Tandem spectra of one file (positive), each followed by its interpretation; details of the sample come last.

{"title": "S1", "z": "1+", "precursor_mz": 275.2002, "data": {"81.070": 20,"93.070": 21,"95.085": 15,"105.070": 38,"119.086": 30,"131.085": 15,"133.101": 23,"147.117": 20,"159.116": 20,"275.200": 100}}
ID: The ion is C18H27O2+. Confidence 1.00. Eluted at 329 s.
Annotated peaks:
- m/z 275.200 precursor
- m/z 159.116 C12H15+ (C6H12O2 lost)
- m/z 147.117 C11H15+ (C7H12O2 lost)
- m/z 133.101 C10H13+ (C8H14O2 lost)
- m/z 131.085 C10H11+ (C8H16O2 lost)
- m/z 119.086 C9H11+ (C9H16O2 lost)
- m/z 105.070 C8H9+ (C10H18O2 lost)
- m/z 95.085 C7H11+ (C11H16O2 lost)
- m/z 93.070 C7H9+ (C11H18O2 lost)
- m/z 81.070 C6H9+ (C12H18O2 lost)

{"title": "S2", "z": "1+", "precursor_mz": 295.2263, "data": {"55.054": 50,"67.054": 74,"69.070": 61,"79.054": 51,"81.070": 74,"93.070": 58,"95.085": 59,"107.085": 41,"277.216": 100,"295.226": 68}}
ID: The ion is C18H31O3+. Confidence 1.00. Eluted at 330 s.
Annotated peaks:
- m/z 295.226 precursor
- m/z 277.216 C18H29O2+ (H2O lost)
- m/z 107.085 C8H11+ (C10H20O3 lost)
- m/z 95.085 C7H11+
- m/z 93.070 C7H9+
- m/z 81.070 C6H9+
- m/z 79.054 C6H7+
- m/z 69.070 C5H9+
- m/z 67.054 C5H7+
- m/z 55.054 C4H7+

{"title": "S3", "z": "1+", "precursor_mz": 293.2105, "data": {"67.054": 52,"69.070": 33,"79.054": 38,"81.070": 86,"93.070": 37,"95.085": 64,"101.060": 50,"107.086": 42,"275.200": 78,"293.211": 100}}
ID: The ion is C18H29O3+. Likely class: Fatty Acyls. Confidence 1.00. Eluted at 330 s.
Annotated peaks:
- m/z 293.211 precursor
- m/z 275.200 C18H27O2+ (H2O lost)
- m/z 107.086 C8H11+ (C10H18O3 lost)
- m/z 101.060 C5H9O2+ (C13H20O lost)
- m/z 95.085 C7H11+ (C11H18O3 lost)
- m/z 93.070 C7H9+
- m/z 81.070 C6H9+
- m/z 79.054 C6H7+
- m/z 69.070 C5H9+
- m/z 67.054 C5H7+

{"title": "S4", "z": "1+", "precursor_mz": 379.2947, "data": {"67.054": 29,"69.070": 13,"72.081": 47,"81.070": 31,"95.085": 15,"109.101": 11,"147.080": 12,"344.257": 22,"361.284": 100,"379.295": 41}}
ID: Ion C22H39N2O3+, likely [M+H]+ of C22H38N2O3; structure open. Confidence 0.74. Eluted at 331 s.
Annotated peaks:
- m/z 379.295 precursor
- m/z 361.284 C22H37N2O2+ (H2O lost)
- m/z 344.257 C22H34NO2+ (H2O + NH3 lost)
- m/z 147.080 C10H11O+
- m/z 109.101 C8H13+
- m/z 95.085 C7H11+
- m/z 81.070 C6H9+
- m/z 72.081 C4H10N+
- m/z 69.070 C5H9+
- m/z 67.054 C5H7+

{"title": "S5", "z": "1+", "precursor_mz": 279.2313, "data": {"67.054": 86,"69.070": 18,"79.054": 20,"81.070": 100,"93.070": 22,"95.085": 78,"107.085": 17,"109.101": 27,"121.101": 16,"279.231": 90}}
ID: The ion is C18H31O2+. Confidence 1.00. Eluted at 332 s.
Annotated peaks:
- m/z 279.231 precursor
- m/z 121.101 C9H13+ (C9H18O2 lost)
- m/z 109.101 C8H13+ (C10H18O2 lost)
- m/z 107.085 C8H11+ (C10H20O2 lost)
- m/z 95.085 C7H11+ (C11H20O2 lost)
- m/z 93.070 C7H9+ (C11H22O2 lost)
- m/z 81.070 C6H9+ (C12H22O2 lost)
- m/z 79.054 C6H7+
- m/z 69.070 C5H9+
- m/z 67.054 C5H7+

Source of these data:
Sample origin: Mus musculus
Mass spectrometer: Q Exactive
Sample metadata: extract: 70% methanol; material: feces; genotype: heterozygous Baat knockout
Data set: BAAT knockout mouse metabolome
